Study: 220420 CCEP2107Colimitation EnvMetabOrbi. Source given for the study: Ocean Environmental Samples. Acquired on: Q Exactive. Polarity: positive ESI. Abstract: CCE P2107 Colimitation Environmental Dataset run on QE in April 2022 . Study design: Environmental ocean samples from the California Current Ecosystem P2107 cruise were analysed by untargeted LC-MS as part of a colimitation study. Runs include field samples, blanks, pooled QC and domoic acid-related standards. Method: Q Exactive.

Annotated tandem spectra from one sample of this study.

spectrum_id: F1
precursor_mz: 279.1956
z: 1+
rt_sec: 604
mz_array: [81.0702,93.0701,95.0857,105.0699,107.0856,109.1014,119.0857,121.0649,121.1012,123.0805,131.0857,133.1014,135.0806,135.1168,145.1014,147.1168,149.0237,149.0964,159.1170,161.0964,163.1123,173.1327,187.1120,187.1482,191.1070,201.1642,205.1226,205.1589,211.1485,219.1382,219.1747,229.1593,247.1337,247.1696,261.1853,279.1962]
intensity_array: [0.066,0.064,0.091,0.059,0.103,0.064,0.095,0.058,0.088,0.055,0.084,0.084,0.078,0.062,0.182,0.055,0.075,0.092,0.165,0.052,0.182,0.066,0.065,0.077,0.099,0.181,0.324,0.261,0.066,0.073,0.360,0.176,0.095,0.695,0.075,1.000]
ion: ["C6H9+","C7H9+","C7H11+","C8H9+","C8H11+","C8H13+","C9H11+",null,"C9H13+","C8H11O+","C10H11+",null,null,"C10H15+","C11H13+","C11H15+",null,"C10H13O+","C12H15+",null,"C11H15O+","C13H17+",null,"C14H19+ loss of C3H8O3","C12H15O2+ loss of C5H12O","C15H21+ loss of C2H6O3","C13H17O2+ loss of C4H10O","C14H21O+ loss of C3H6O2",null,"C14H19O2+ loss of C3H8O","C15H23O+ loss of C2H4O2","C16H21O+ loss of CH6O2",null,"C16H23O2+ loss of CH4O","C17H25O2+ loss of H2O","C17H27O3+ precursor"]
-> Level 3: related to the [M+H]+ ion of Methyl jasmonate, CCC=CCC1C(=O)CCC1CC(=O)OC, with +C4H6 (+54.0470 Da). Ion C17H27O3+, neutral C17H26O3. The scaffold is a hypothesis.

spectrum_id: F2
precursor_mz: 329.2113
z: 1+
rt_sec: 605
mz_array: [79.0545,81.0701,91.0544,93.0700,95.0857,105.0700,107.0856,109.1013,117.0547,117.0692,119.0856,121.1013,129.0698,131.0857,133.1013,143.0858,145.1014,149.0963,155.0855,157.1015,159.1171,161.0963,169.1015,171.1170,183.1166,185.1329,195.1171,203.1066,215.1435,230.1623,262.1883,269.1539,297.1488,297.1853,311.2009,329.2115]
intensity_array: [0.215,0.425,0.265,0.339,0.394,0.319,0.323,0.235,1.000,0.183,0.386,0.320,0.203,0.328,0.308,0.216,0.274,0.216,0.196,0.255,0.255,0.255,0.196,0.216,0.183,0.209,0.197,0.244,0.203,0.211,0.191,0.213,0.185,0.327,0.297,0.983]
ion: ["C6H7+","C6H9+","C7H7+","C7H9+","C7H11+","C8H9+","C8H11+","C8H13+","C5H9O3+","C9H9+","C9H11+","C9H13+","C10H9+","C10H11+",null,"C11H11+","C11H13+","C10H13O+","C12H11+","C12H13+","C12H15+","C11H13O+","C13H13+","C13H15+","C14H15+","C14H17+","C15H15+","C13H15O2+","C15H19O+",null,null,"C18H21O2+ loss of C3H8O",null,"C20H25O2+ loss of CH4O","C21H27O2+ loss of H2O","C21H29O3+ precursor"]
-> The ion is C21H29O3+.

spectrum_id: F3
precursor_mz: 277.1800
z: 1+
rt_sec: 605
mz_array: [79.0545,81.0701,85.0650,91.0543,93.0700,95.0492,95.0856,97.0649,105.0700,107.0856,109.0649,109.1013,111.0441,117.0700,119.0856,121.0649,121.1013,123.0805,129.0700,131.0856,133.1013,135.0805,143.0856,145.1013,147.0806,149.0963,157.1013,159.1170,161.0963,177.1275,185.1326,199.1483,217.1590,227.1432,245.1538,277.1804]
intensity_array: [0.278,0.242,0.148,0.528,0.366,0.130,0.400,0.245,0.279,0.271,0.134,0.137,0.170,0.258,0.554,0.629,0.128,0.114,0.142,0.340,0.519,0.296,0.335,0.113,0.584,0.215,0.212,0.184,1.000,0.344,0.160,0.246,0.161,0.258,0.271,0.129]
ion: ["C6H7+","C6H9+",null,"C7H7+","C7H9+","C6H7O+","C7H11+","C6H9O+","C8H9+","C8H11+","C7H9O+","C8H13+",null,"C9H9+","C9H11+","C8H9O+","C9H13+","C8H11O+","C10H9+","C10H11+",null,"C9H11O+","C11H11+","C11H13+","C10H11O+","C10H13O+","C12H13+","C12H15+","C11H13O+",null,"C14H17+ loss of C3H8O3",null,null,null,null,"C17H25O3+ precursor"]
-> Level 3: related to the [M+H]+ ion of 4-Androsten-11beta-ol-3,17-dione, CC12CC(O)C3C(CCC4=CC(=O)CCC43C)C1CCC2=O, with -C2H2 (-26.0157 Da). So [M+H]+ of C17H24O3. The formula is firmer than the structure.

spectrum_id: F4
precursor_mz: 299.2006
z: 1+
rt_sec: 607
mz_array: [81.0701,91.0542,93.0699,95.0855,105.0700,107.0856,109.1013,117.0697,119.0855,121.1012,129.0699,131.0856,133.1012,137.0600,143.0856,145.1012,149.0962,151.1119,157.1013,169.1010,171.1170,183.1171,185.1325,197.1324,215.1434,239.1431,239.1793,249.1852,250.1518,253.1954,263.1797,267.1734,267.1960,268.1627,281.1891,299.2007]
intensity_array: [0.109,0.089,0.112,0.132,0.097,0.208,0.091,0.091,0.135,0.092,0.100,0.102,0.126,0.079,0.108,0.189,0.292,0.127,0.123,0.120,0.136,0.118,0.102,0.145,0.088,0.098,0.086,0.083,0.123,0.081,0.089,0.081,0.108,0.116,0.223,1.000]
ion: ["C6H9+","C7H7+","C7H9+","C7H11+","C8H9+","C8H11+","C8H13+","C9H9+","C9H11+","C9H13+","C10H9+","C10H11+",null,"C8H9O2+","C11H11+","C11H13+","C10H13O+","C10H15O+","C12H13+","C13H13+","C13H15+","C14H15+","C14H17+","C15H17+","C15H19O+ loss of C5H8O","C17H19O+ loss of C3H8O","C18H23+ loss of C2H4O2","C16H25O2+ loss of C4H2",null,"C19H25+ loss of CH2O2","C20H23+ loss of 2 H2O",null,null,null,null,"C20H27O2+ precursor"]
-> The ion is C20H27O2+.
Chance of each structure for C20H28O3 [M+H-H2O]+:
  0.19 CCC=CCC1C(=O)C=CC1CC=CCC=CCCCC(=O)O
  0.05 CC=CC1CC2OC2C1C=CCC=CCC=CCCCC(=O)O
  0.05 16-(3-ethyloxiren-2-yl)hexadeca-5,8,11,14-tetraenoic acid, CCC1=C(CC=CCC=CCC=CCC=CCCCC(=O)O)O1
  0.05 CCC=CC=COC=CC=CCC=CCC=CCCCC(=O)O
  0.04 CCC1OC(=O)CCCC=CCC=CCC=CC2C1CC1OC12
  0.62 none of these

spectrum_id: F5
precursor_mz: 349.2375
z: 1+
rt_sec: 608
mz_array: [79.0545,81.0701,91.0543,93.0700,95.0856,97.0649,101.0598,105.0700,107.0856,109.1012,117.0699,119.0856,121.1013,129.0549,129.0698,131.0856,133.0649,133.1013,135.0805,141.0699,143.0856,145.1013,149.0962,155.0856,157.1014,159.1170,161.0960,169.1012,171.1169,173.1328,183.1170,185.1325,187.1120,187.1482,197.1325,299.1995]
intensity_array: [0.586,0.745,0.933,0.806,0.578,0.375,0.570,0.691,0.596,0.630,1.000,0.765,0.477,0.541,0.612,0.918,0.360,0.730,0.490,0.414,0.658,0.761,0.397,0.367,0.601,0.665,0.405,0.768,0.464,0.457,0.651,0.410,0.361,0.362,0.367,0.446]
ion: ["C6H7+","C6H9+","C7H7+","C7H9+","C7H11+","C6H9O+","C5H9O2+","C8H9+","C8H11+","C8H13+","C9H9+","C9H11+","C9H13+","C6H9O3+","C10H9+","C10H11+","C9H9O+",null,"C9H11O+","C11H9+","C11H11+","C11H13+","C10H13O+","C12H11+","C12H13+","C12H15+","C11H13O+","C13H13+","C13H15+","C13H17+","C14H15+","C14H17+","C13H15O+","C14H19+",null,null]
-> C21H33O4+; most likely C21H32O4 as [M+H]+. No structure assigned.

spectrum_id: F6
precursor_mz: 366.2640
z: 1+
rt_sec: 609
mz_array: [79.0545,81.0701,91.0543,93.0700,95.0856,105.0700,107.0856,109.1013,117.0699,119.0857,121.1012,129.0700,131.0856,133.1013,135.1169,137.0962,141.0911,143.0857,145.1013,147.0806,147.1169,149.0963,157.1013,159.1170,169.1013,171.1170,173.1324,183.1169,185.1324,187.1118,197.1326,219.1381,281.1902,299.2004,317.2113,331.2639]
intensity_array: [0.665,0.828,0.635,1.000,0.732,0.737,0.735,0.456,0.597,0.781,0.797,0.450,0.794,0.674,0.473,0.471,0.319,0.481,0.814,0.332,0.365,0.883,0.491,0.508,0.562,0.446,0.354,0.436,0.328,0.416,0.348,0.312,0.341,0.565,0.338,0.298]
ion: ["C6H7+","C6H9+","C7H7+","C7H9+","C7H11+","C8H9+","C8H11+","C8H13+","C9H9+","C9H11+","C9H13+","C10H9+","C10H11+",null,"C10H15+","C9H13O+","C8H13O2+","C11H11+","C11H13+","C10H11O+","C11H15+","C10H13O+","C12H13+","C12H15+","C13H13+","C13H15+","C13H17+","C14H15+","C14H17+","C13H15O+","C15H17+","C14H19O2+","C20H25O+ loss of CH11NO3","C20H27O2+ loss of CH9NO2","C20H29O3+ loss of CH7NO",null]
-> The ion is C21H36NO4+.

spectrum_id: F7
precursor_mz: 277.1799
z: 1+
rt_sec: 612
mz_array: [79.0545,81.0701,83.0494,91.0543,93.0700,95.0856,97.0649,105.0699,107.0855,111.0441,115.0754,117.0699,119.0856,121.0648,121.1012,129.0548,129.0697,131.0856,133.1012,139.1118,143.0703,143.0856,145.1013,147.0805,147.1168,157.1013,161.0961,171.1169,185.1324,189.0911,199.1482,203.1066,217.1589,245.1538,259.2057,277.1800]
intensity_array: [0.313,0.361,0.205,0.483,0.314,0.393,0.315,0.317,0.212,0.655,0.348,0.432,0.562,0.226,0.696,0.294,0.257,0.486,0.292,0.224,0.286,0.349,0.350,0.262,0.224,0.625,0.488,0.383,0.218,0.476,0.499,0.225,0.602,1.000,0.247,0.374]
ion: ["C6H7+","C6H9+","C5H7O+","C7H7+","C7H9+","C7H11+","C6H9O+","C8H9+","C8H11+","C6H7O2+","C6H11O2+","C9H9+","C9H11+","C8H9O+","C9H13+","C6H9O3+","C10H9+","C10H11+",null,"C9H15O+","C7H11O3+","C11H11+","C11H13+","C10H11O+","C11H15+","C12H13+","C11H13O+","C13H15+","C14H17+ loss of C3H8O3","C12H13O2+ loss of C5H12O","C15H19+ loss of C2H6O3","C13H15O2+ loss of C4H10O","C15H21O+ loss of C2H4O2","C16H21O2+ loss of CH4O",null,"C17H25O3+ precursor"]
-> The ion is C17H25O3+.

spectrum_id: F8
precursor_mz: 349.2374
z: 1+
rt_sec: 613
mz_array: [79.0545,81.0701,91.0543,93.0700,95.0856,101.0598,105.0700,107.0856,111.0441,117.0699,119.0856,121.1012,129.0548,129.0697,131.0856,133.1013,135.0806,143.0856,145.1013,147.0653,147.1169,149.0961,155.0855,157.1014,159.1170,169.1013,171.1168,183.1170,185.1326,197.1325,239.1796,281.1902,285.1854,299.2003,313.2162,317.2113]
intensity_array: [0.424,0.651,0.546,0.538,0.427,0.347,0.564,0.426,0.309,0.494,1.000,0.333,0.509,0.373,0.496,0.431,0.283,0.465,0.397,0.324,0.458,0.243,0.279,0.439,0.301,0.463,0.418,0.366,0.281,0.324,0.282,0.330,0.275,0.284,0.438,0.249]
ion: ["C6H7+","C6H9+","C7H7+","C7H9+","C7H11+","C5H9O2+","C8H9+","C8H11+","C6H7O2+","C9H9+","C9H11+","C9H13+","C6H9O3+","C10H9+","C10H11+",null,"C9H11O+","C11H11+","C11H13+","C6H11O4+","C11H15+","C10H13O+","C12H11+","C12H13+","C12H15+","C13H13+","C13H15+","C14H15+","C14H17+",null,"C18H23+","C20H25O+ loss of CH8O3","C19H25O2+ loss of C2H8O2","C20H27O2+ loss of CH6O2","C21H29O2+ loss of 2 H2O","C20H29O3+ loss of CH4O"]
-> The ion is C21H33O4+.

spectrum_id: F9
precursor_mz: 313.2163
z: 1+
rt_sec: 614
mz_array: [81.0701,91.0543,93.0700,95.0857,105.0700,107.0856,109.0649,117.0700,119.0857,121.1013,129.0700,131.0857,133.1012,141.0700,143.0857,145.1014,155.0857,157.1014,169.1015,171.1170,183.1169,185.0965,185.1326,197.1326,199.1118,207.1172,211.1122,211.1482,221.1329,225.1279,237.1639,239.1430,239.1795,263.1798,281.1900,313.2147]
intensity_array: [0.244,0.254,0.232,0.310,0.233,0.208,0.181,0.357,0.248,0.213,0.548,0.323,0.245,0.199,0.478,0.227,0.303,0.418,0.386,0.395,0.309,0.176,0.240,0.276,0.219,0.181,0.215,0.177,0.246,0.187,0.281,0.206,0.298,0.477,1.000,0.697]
ion: ["C6H9+","C7H7+","C7H9+","C7H11+","C8H9+","C8H11+","C7H9O+","C9H9+","C9H11+","C9H13+","C10H9+","C10H11+",null,"C11H9+","C11H11+","C11H13+","C12H11+","C12H13+","C13H13+","C13H15+","C14H15+","C13H13O+","C14H17+","C15H17+","C14H15O+",null,"C15H15O+","C16H19+",null,"C16H17O+ loss of C5H12O","C18H21+ loss of C3H8O2","C17H19O+ loss of C4H10O","C18H23+ loss of C3H6O2","C20H23+ loss of CH6O2","C20H25O+ loss of CH4O","C21H29O2+ precursor"]
-> The ion is C21H29O2+.

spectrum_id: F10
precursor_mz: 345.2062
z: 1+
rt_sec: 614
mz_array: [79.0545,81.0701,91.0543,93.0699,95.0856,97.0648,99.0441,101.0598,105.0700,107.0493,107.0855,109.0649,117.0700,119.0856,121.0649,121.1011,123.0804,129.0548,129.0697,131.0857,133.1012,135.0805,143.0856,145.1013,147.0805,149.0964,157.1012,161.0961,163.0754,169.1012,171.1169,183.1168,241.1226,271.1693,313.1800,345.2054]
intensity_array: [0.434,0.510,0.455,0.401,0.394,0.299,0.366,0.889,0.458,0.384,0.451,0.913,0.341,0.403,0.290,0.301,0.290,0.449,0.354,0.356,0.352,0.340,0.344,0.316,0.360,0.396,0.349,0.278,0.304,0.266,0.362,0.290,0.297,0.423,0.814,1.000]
ion: ["C6H7+","C6H9+","C7H7+","C7H9+","C7H11+","C6H9O+",null,"C5H9O2+","C8H9+","C7H7O+","C8H11+","C7H9O+","C9H9+","C9H11+","C8H9O+","C9H13+","C8H11O+","C6H9O3+","C10H9+","C10H11+",null,null,"C11H11+","C11H13+","C10H11O+","C10H13O+","C12H13+","C11H13O+","C10H11O2+","C13H13+","C13H15+","C14H15+",null,"C18H23O2+ loss of C3H6O2",null,"C21H29O4+ precursor"]
-> Level 3: related to the [M+H]+ ion of Plomestane, C#CCC12CCC(=O)C=C1CCC1C3CCC(=O)C3(C)CCC12, with +H2O2 (+34.0055 Da). That gives C21H28O4 ([M+H]+). The scaffold is a hypothesis.

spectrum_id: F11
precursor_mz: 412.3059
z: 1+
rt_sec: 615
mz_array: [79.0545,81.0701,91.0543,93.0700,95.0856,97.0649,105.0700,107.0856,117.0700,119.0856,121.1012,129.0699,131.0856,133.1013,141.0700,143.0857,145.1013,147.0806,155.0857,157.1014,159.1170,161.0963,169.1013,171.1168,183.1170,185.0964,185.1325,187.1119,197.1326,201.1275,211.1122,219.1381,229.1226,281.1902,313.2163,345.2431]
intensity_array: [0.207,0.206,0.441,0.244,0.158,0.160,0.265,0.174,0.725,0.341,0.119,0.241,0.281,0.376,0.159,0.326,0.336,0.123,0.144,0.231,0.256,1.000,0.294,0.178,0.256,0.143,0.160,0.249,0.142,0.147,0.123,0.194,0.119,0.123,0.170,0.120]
ion: ["C6H7+","C6H9+","C7H7+","C7H9+","C7H11+","C6H9O+","C8H9+","C8H11+","C9H9+","C9H11+","C9H13+","C10H9+","C10H11+",null,"C11H9+","C11H11+","C11H13+","C10H11O+","C12H11+","C12H13+","C12H15+","C11H13O+","C13H13+","C13H15+","C14H15+","C13H13O+","C14H17+","C13H15O+","C15H17+","C14H17O+","C15H15O+","C14H19O2+",null,"C20H25O+","C21H29O2+ loss of C2H13NO3","C22H33O3+ loss of CH9NO2"]
-> The ion is C23H42NO5+.

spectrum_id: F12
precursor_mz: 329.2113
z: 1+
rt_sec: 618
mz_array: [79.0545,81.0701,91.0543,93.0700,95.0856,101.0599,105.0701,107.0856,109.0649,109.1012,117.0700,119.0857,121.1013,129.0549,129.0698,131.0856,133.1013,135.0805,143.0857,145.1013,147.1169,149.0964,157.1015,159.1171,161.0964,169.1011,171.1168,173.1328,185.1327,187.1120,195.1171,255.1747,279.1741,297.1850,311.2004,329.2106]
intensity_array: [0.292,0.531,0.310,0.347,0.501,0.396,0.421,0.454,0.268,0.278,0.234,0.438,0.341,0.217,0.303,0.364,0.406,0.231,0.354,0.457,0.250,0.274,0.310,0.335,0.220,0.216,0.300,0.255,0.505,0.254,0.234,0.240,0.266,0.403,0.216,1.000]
ion: ["C6H7+","C6H9+","C7H7+","C7H9+","C7H11+","C5H9O2+","C8H9+","C8H11+","C7H9O+","C8H13+","C9H9+","C9H11+","C9H13+","C6H9O3+","C10H9+","C10H11+",null,"C9H11O+","C11H11+","C11H13+","C11H15+","C10H13O+","C12H13+","C12H15+","C11H13O+","C13H13+","C13H15+","C13H17+","C14H17+","C13H15O+","C15H15+","C18H23O+ loss of C3H6O2","C20H23O+ loss of CH6O2","C20H25O2+ loss of CH4O","C21H27O2+ loss of H2O","C21H29O3+ precursor"]
-> The ion is C21H29O3+.

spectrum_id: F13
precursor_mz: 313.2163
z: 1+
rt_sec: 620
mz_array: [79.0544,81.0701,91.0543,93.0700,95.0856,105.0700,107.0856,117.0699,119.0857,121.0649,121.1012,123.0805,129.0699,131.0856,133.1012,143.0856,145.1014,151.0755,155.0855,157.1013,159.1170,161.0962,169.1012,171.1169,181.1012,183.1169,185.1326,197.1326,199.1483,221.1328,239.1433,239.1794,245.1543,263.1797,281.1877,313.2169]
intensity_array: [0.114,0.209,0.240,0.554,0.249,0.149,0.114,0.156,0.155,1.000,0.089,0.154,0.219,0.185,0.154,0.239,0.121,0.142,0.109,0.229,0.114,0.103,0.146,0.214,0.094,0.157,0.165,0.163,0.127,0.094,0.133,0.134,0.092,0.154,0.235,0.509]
ion: ["C6H7+","C6H9+","C7H7+","C7H9+","C7H11+","C8H9+","C8H11+","C9H9+","C9H11+","C8H9O+","C9H13+","C8H11O+","C10H9+","C10H11+",null,"C11H11+","C11H13+","C9H11O2+","C12H11+","C12H13+","C12H15+","C11H13O+","C13H13+","C13H15+","C14H13+","C14H15+","C14H17+","C15H17+","C15H19+",null,"C17H19O+ loss of C4H10O","C18H23+ loss of C3H6O2","C16H21O2+ loss of C5H8","C20H23+ loss of CH6O2",null,"C21H29O2+ precursor"]
-> The ion is C21H29O2+.

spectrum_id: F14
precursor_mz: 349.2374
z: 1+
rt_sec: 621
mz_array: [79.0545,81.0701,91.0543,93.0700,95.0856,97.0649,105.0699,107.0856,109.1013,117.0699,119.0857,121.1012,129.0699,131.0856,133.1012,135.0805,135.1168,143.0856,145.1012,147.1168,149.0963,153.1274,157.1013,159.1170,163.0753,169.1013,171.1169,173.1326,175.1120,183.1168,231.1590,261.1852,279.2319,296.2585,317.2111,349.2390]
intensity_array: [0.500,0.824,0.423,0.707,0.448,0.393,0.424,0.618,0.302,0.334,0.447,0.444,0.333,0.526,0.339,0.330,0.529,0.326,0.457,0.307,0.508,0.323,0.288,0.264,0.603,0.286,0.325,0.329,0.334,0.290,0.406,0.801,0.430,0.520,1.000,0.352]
ion: ["C6H7+","C6H9+","C7H7+","C7H9+","C7H11+","C6H9O+","C8H9+","C8H11+","C8H13+","C9H9+","C9H11+","C9H13+","C10H9+","C10H11+",null,"C9H11O+","C10H15+","C11H11+","C11H13+","C11H15+","C10H13O+","C10H17O+","C12H13+","C12H15+","C10H11O2+","C13H13+","C13H15+","C13H17+","C12H15O+","C14H15+","C12H23O4+","C17H25O2+ loss of C4H8O2","C18H31O2+ loss of C3H2O2",null,"C20H29O3+ loss of CH4O","C21H33O4+ precursor"]
-> The ion is C21H33O4+.

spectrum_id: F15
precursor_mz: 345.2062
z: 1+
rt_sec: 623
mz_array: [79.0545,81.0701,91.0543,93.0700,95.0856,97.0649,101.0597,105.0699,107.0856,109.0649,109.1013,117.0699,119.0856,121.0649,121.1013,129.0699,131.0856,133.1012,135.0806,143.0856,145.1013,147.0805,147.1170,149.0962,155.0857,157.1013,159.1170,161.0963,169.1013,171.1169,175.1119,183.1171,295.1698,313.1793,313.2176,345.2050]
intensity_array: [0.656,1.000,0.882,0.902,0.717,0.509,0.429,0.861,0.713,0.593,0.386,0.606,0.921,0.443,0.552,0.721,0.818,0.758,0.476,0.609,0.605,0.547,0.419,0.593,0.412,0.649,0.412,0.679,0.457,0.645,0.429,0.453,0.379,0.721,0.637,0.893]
ion: ["C6H7+","C6H9+","C7H7+","C7H9+","C7H11+","C6H9O+","C5H9O2+","C8H9+","C8H11+","C7H9O+","C8H13+","C9H9+","C9H11+","C8H9O+","C9H13+","C10H9+","C10H11+",null,"C9H11O+","C11H11+","C11H13+","C10H11O+","C11H15+","C10H13O+","C12H11+","C12H13+","C12H15+","C11H13O+","C13H13+","C13H15+","C12H15O+","C14H15+","C20H23O2+ loss of CH6O2","C20H25O3+ loss of CH4O",null,"C21H29O4+ precursor"]
-> The ion is C21H29O4+.

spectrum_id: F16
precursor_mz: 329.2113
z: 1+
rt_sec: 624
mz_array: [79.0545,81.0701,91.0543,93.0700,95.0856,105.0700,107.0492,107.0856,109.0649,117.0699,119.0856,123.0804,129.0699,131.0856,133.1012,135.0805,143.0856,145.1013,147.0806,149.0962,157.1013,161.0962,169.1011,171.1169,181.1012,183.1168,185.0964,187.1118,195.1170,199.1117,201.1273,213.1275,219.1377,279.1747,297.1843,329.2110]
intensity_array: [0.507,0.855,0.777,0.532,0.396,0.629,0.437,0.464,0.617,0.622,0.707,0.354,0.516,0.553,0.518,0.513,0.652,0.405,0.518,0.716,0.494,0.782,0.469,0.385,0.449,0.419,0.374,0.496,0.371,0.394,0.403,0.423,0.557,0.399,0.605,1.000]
ion: ["C6H7+","C6H9+","C7H7+","C7H9+","C7H11+","C8H9+","C7H7O+","C8H11+","C7H9O+","C9H9+","C9H11+","C8H11O+","C10H9+","C10H11+",null,"C9H11O+","C11H11+","C11H13+","C10H11O+","C10H13O+","C12H13+","C11H13O+","C13H13+","C13H15+","C14H13+","C14H15+","C13H13O+","C13H15O+","C15H15+","C14H15O+","C14H17O+","C15H17O+","C14H19O2+","C20H23O+ loss of CH6O2","C20H25O2+ loss of CH4O","C21H29O3+ precursor"]
-> The ion is C21H29O3+.

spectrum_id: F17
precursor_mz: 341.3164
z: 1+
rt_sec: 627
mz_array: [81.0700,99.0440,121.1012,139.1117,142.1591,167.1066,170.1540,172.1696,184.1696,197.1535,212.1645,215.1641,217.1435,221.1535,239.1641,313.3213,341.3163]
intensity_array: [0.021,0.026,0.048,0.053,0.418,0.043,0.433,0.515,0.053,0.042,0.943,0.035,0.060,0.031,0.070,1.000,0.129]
ion: [null,null,"C9H13+","C9H15O+","C9H20N+","C10H15O2+","C10H20NO+","C10H22NO+","C11H22NO+","C12H21O2+","C12H22NO2+",null,null,null,null,"C19H41N2O+ loss of CO","C20H41N2O2+ precursor"]
-> C20H41N2O2+; most likely C20H40N2O2 as [M+H]+. No structure assigned.

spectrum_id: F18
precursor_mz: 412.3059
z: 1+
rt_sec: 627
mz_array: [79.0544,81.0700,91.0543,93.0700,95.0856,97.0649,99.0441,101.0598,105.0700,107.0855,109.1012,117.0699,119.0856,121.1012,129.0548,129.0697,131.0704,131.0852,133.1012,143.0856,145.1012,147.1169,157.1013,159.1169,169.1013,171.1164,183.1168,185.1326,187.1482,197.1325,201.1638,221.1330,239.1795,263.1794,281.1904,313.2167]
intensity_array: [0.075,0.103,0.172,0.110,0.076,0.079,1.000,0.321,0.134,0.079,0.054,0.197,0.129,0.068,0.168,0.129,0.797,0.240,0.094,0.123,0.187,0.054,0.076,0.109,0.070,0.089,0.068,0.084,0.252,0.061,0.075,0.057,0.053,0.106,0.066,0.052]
ion: ["C6H7+","C6H9+","C7H7+","C7H9+","C7H11+","C6H9O+","C5H7O2+","C5H9O2+","C8H9+","C8H11+","C8H13+","C9H9+","C9H11+","C9H13+","C6H9O3+","C10H9+","C6H11O3+","C10H11+",null,"C11H11+","C11H13+","C11H15+","C12H13+","C12H15+","C13H13+","C13H15+","C14H15+","C14H17+","C14H19+","C15H17+","C15H21+","C17H17+",null,null,"C20H25O+","C21H29O2+ loss of C2H13NO3"]
-> C23H42NO5+; most likely C23H38O5 as [M+NH4]+. No structure assigned.
